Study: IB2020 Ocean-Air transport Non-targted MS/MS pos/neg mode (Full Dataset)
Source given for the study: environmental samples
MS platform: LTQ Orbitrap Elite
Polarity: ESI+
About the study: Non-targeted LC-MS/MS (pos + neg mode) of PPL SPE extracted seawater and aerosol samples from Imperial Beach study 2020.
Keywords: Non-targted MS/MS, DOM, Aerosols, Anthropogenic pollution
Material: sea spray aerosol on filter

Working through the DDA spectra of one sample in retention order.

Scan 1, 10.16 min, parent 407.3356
177.1119:8 151.0960:7[C6H15O4+] 134.0888:7 133.0855:64 107.0698:10 90.0625:7 89.0593:100 85.1008:20[C6H13+] 71.0852:18[C5H11+] 57.0702:10[C4H9+]
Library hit: Laureth-5; C22H46O6; [M+H]+; CCCCCCCCCCCCOCCOCCOCCOCCOCCO. Chain, branch and double-bond positions are not determined.

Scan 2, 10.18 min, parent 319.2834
151.0961:35[C6H15O4+] 133.0855:24 130.0862:3 107.0699:11[C4H11O3+] 97.1007:2[C7H13+] 89.0593:100 85.1008:18[C6H13+] 71.0852:20[C5H11+] 57.0702:11[C4H9+]
Triethylene Glycol Monododecyl Ether, C18H38O4, [M+H]+, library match (level 2). SMILES CCCCCCCCCCCCOCCOCCOCCO Chain isomers are possible.

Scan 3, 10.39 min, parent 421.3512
117.0906:38[C6H13O2+] 113.1321:9[C8H17+] 111.1167:6[C8H15+] 97.1005:9[C7H13+] 83.0851:7[C6H11+] 71.0859:100[C5H11+] 59.0499:33[C3H7O+] 59.0468:11 57.0707:22 57.0678:10
Ion C23H49O6+, likely [M+H]+ of C23H48O6; structure open. (p = 0.97).
Possible structures for C23H48O6 [M+H]+ (probability): CCCCCCCCOCC(C)OCC(C)OCC(C)OCC(C)OCC(C)O (in silico) 6%; CCCCCCCCOC(C)COC(C)COC(C)COC(C)COC(C)CO 5%; CCCCC(CC)COCC(C)OCC(C)OCC(C)OCC(C)OCC(C)O (in silico) 4%; something else 85%

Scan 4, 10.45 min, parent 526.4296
355.2844:9 177.1118:12 159.1374:32[C9H19O2+] 133.0853:38 117.0906:80[C6H13O2+] 101.0956:61[C6H13O+] 89.0591:40 83.0853:13[C6H11+] 59.0495:100[C3H7O+] 59.0466:17
Ion C27H60NO8+, likely [M+NH4]+ of C27H56O8; structure open. (p = 0.95)

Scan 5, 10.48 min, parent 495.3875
177.1117:15[C8H17O4+] 133.0854:62[C6H13O3+] 117.0910:6[C6H13O2+] 107.0696:12[C4H11O3+] 89.0592:100[C4H9O2+] 85.1008:19[C6H13+] 73.0644:7[C4H9O+] 71.0859:19[C5H11+] 57.0707:9 57.0678:5
The ion is C26H55O8+. (p = 0.99)

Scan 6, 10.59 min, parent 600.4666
257.2490:5 177.1116:20[C8H17O4+] 133.0854:83[C6H13O3+] 117.0903:8[C6H13O2+] 107.0698:7[C4H11O3+] 89.0592:100[C4H9O2+] 85.1006:17[C6H13+] 73.0643:7[C4H9O+] 71.0850:19[C5H11+] 57.0701:9[C4H9+]
Putatively Polidocanol (C30H62O10, [M+NH4]+): CCCCCCCCCCCCOCCOCCOCCOCCOCCOCCOCCOCCOCCO Chain, branch and double-bond positions are not determined.

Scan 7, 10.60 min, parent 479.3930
117.0905:45[C6H13O2+] 113.1320:9[C8H17+] 111.1163:5[C8H15+] 97.1007:10[C7H13+] 83.0851:6[C6H11+] 71.0851:100[C5H11+] 59.0497:36[C3H7O+] 59.0467:10 57.0705:24[C4H9+] 57.0676:8
The ion is C26H55O7+. Class: Organooxygen compounds. (p = 0.98)

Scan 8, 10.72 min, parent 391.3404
195.1217:21[C8H19O5+] 137.1313:17[C10H17+] 133.0853:43 123.1160:28[C9H15+] 111.1159:16[C8H15+] 109.1007:33[C8H13+] 95.0847:15[C7H11+] 89.0592:100 85.1006:19[C6H13+] 71.0854:19[C5H11+]
Ion C22H47O5+, likely [M+H]+ of C22H46O5; structure open. (p = 0.90).
Possible structures for C22H46O5 [M+H]+ (probability): 2-[2-[2-(2-tetradecoxyethoxy)ethoxy]ethoxy]ethanol, CCCCCCCCCCCCCCOCCOCCOCCOCCO 43%; something else 57%

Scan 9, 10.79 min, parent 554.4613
233.1741:6[C12H25O4+] 175.1328:8[C9H19O3+] 117.0905:56[C6H13O2+] 113.1320:16[C8H17+] 111.1162:6[C8H15+] 101.0953:6[C6H13O+] 97.1006:10[C7H13+] 71.0851:100[C5H11+] 59.0494:37[C3H7O+] 57.0702:23[C4H9+]
Ion C29H64NO8+, likely [M+NH4]+ of C29H60O8; structure open. (p = 0.97).
Possible structures for C29H60O8 [M+NH4]+ (probability): CCCCCCCCOCC(C)OCC(C)OCC(C)OCC(C)OCC(C)OCC(C)OCC(C)O (in silico) 14%; CCCCC(CC)COCC(C)OCC(C)OCC(C)OCC(C)OCC(C)OCC(C)OCC(C)O (in silico) 6%; something else 80%

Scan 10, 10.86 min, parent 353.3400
191.1787:46[C14H23+] 151.1472:50[C11H19+] 149.1326:49[C11H17+] 137.1313:50[C10H17+] 123.1165:74[C9H15+] 111.1165:65[C8H15+] 109.1008:100[C8H13+] 97.1008:76[C7H13+] 95.0850:57[C7H11+] 69.0697:49[C5H9+]
Ion C23H45O2+, likely [M+H]+ of C23H44O2; structure open. (p = 0.85)

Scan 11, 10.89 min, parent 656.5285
171.1736:7[C11H23O+] 117.0905:54[C6H13O2+] 115.0747:6[C6H11O2+] 113.1319:17[C8H17+] 111.1166:6[C8H15+] 101.0956:7[C6H13O+] 97.1008:11[C7H13+] 71.0851:100[C5H11+] 59.0488:35[C3H7O+] 57.0701:26[C4H9+]
Ion C34H74NO10+, likely [M+NH4]+ of C34H70O10; structure open. Class: Organooxygen compounds. (p = 0.93)

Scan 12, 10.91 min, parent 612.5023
175.1316:9[C9H19O3+] 171.1735:9[C11H23O+] 117.0905:69[C6H13O2+] 113.1323:18[C8H17+] 101.0954:7[C6H13O+] 97.1006:11[C7H13+] 71.0851:100[C5H11+] 69.0698:7[C5H9+] 59.0495:39[C3H7O+] 57.0703:22[C4H9+]
Ion C32H70NO9+, likely [M+NH4]+ of C32H66O9; structure open. Class: Organooxygen compounds. (p = 0.96).
Possible structures for C32H66O9 [M+NH4]+ (probability): CCCCCCCCOCC(C)OCC(C)OCC(C)OCC(C)OCC(C)OCC(C)OCC(C)OCC(C)O (in silico) 11%; CCCCC(CC)COCC(C)OCC(C)OCC(C)OCC(C)OCC(C)OCC(C)OCC(C)OCC(C)O (in silico) 5%; something else 84%

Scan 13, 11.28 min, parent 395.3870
151.1476:57[C11H19+] 137.1320:48[C10H17+] 125.1320:26[C9H17+] 123.1164:67[C9H15+] 111.1163:72[C8H15+] 109.1007:100[C8H13+] 97.1007:67[C7H13+] 95.0850:41[C7H11+] 83.0850:59[C6H11+] 69.0695:62[C5H9+]
Ion C26H51O2+, likely [M+H]+ of C26H50O2; structure open. (p = 0.80)

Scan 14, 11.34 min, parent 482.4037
283.1740:16[C12H27O7+] 239.1481:6[C10H23O6+] 195.1227:6[C8H19O5+] 177.1116:24 133.0854:90 107.0697:8[C4H11O3+] 89.0592:100 85.1007:17[C6H13+] 71.0851:16[C5H11+] 57.0701:6[C4H9+]
Ion C25H56NO7+, likely [M+NH4]+ of C25H52O7; structure open. (p = 0.97).
Possible structures for C25H52O7 [M+NH4]+ (probability): CCCCCCCCCCCCCOCCOCCOCCOCCOCCOCCO 30%; CC(C)CCCCCCCCCCOCCOCCOCCOCCOCCOCCO 9%; something else 61%

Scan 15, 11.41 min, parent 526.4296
327.2001:7[C14H31O8+] 177.1115:23 133.0854:90 130.0857:4 117.0906:5[C6H13O2+] 107.0697:8[C4H11O3+] 89.0592:100 85.1007:17[C6H13+] 71.0851:16[C5H11+] 57.0701:8[C4H9+]
Ion C27H60NO8+, likely [M+NH4]+ of C27H56O8; structure open. Class: Organooxygen compounds. (p = 0.96).
Possible structures for C27H56O8 [M+NH4]+ (probability): CCCCCCCCCCCCCOCCOCCOCCOCCOCCOCCOCCO 19%; CCCCCCCCCCCC(C)OCCOCCOCCOCCOCCOCCOCCO (in silico) 10%; something else 71%

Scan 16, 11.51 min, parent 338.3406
338.3408:100[C22H44NO+ (precursor)] 321.3142:42[C22H41O+ loss of NH3] 303.3039:47[C22H39+ loss of H2O + NH3] 149.1320:22[C11H17+] 135.1164:23[C10H15+] 114.0909:23[C6H12NO+] 111.1164:25[C8H15+] 97.1007:39[C7H13+] 95.0851:20[C7H11+] 83.0851:28[C6H11+]
Lipid FA 22:1 amide (C22H43NO, [M+H]+), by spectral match.

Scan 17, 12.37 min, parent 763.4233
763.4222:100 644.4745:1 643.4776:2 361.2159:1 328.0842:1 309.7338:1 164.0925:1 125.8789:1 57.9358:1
No annotation.

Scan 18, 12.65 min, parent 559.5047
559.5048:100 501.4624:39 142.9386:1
Not annotated.

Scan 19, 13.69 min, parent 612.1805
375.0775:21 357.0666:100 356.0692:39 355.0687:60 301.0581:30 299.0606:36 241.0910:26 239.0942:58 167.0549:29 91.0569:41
Unassigned.

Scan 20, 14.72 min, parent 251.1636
251.1621:100[C15H23O3+ (precursor)] 233.1532:30[C15H21O2+ loss of H2O] 233.1156:21 215.1434:13 205.1220:13[C13H17O2+ loss of C2H6O] 193.0829:21 191.1430:14[C13H19O+ loss of C2H4O2] 191.1067:14[C12H15O2+ loss of C3H8O] 163.1111:12[C11H15O+ loss of C4H8O2] 123.0798:19[C8H11O+]
The ion is C15H23O3+. (p = 0.99)

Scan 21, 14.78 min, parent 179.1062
179.1059:100[C11H15O2+ (precursor)] 161.0951:12[C11H13O+ loss of H2O] 161.0592:14 155.9740:8 151.1112:6[C10H15O+ loss of CO] 151.0748:8[C9H11O2+ loss of C2H4] 147.0432:8 137.0955:22[C9H13O+ loss of C2H2O] 137.0589:5[C8H9O2+ loss of C3H6] 133.1005:10[C10H13+ loss of CH2O2]
The ion is C11H15O2+. (p = 1.00)

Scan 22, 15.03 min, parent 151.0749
151.0748:100[C9H11O2+ (precursor)] 145.0641:5 133.0643:11[C9H9O+ loss of H2O] 123.0799:18[C8H11O+ loss of CO] 120.0882:4 109.1007:4 109.0641:8[C7H9O+ loss of C2H2O] 107.0849:3[C8H11+ loss of CO2] 105.0692:8[C8H9+ loss of CH2O2] 95.0849:6[C7H11+ loss of C2O2]
The ion is C9H11O2+. (p = 1.00)

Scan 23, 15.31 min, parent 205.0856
205.0847:100[C12H13O3+ (precursor)] 187.1106:6 187.0749:8[C12H11O2+ loss of H2O] 177.0905:10[C11H13O2+ loss of CO] 177.0538:8[C10H9O3+ loss of C2H4] 163.0751:6[C10H11O2+ loss of C2H2O] 159.1164:7 159.0795:7[C11H11O+ loss of CH2O2] 145.1008:6 145.0638:4[C10H9O+ loss of C2H4O2]
The ion is C12H13O3+. (p = 0.98)

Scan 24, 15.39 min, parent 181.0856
181.0860:100[C10H13O3+ (precursor)] 163.1109:9 163.0749:20[C10H11O2+ loss of H2O] 163.0393:6 153.0906:8[C9H13O2+ loss of CO] 153.0546:7[C8H9O3+ loss of C2H4] 139.0749:10[C8H11O2+ loss of C2H2O] 135.0797:21[C9H11O+ loss of CH2O2] 121.1004:9 121.0640:10[C8H9O+ loss of C2H4O2]
Ion C10H13O3+, likely [M+H]+ of C10H12O3; structure open. (p = 0.84)

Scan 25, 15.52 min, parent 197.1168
197.1166:100[C11H17O3+ (precursor)] 187.0534:16 179.1062:57[C11H15O2+ loss of H2O] 179.0692:18 169.0639:18 161.0952:14[C11H13O+ loss of 2 H2O] 151.0746:36[C9H11O2+ loss of C2H6O] 137.0592:18[C8H9O2+ loss of C3H8O] 135.1161:34[C10H15+ loss of CH2O3] 133.0997:16[C10H13+ loss of CH2O2 + H2O]
The ion is C11H17O3+. (p = 1.00)

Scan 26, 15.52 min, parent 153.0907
153.0901:100[C9H13O2+ (precursor)] 135.0799:11[C9H11O+ loss of H2O] 135.0436:10 125.0590:31[C7H9O2+ loss of C2H4] 111.0797:15[C7H11O+ loss of C2H2O] 111.0434:20[C6H7O2+ loss of C3H6] 109.0640:9[C7H9O+ loss of C2H4O] 107.0851:11[C8H11+ loss of CH2O2] 107.0489:7[C7H7O+ loss of C2H6O] 93.0691:6[C7H9+ loss of C2H4O2]
The ion is C9H13O2+. (p = 1.00)

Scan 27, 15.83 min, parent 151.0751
151.0748:100[C9H11O2+ (precursor)] 145.0644:9 133.0642:7[C9H9O+ loss of H2O] 127.0540:4 123.0800:15[C8H11O+ loss of CO] 123.0433:5[C7H7O2+ loss of C2H4] 109.0642:6[C7H9O+ loss of C2H2O] 105.0694:5[C8H9+ loss of CH2O2] 103.0539:5[C8H7+ loss of CH4O2] 95.0851:5[C7H11+ loss of C2O2]
The ion is C9H11O2+. (p = 1.00)

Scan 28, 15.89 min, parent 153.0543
153.0554:100[C8H9O3+ (precursor)] 135.0800:9 135.0433:10[C8H7O2+ loss of H2O] 125.0956:4 125.0592:25[C7H9O2+ loss of CO] 111.0800:9 111.0435:15[C6H7O2+ loss of C2H2O] 109.0645:4[C7H9O+ loss of CO2] 107.0851:7 107.0486:6[C7H7O+ loss of CH2O2]
The ion is C8H9O3+. (p = 1.00)

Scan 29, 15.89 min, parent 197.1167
197.1166:100[C11H17O3+ (precursor)] 187.0532:20 179.1057:51[C11H15O2+ loss of H2O] 179.0698:25 169.0998:14 169.0634:15 151.0749:26[C9H11O2+ loss of C2H6O] 137.0592:19[C8H9O2+ loss of C3H8O] 135.1161:22[C10H15+ loss of CH2O3] 123.0793:14[C8H11O+ loss of C3H6O2]
Ion C11H17O3+, likely [M+H]+ of C11H16O3; structure open. (p = 0.91).
Possible structures for C11H16O3 [M+H]+ (probability): Loliolide, CC1(C)CC(O)CC2(C)OC(=O)C=C12 44%; something else 56%

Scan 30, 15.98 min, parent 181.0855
181.0851:100[C10H13O3+ (precursor)] 163.1112:7 163.0748:16[C10H11O2+ loss of H2O] 153.0903:9[C9H13O2+ loss of CO] 153.0540:5[C8H9O3+ loss of C2H4] 139.0745:12[C8H11O2+ loss of C2H2O] 135.0800:22[C9H11O+ loss of CH2O2] 121.1009:5 121.0647:7[C8H9O+ loss of C2H4O2] 107.0850:6[C8H11+ loss of C2H2O3]
Ion C10H13O3+, likely [M+H]+ of C10H12O3; structure open. (p = 0.83)
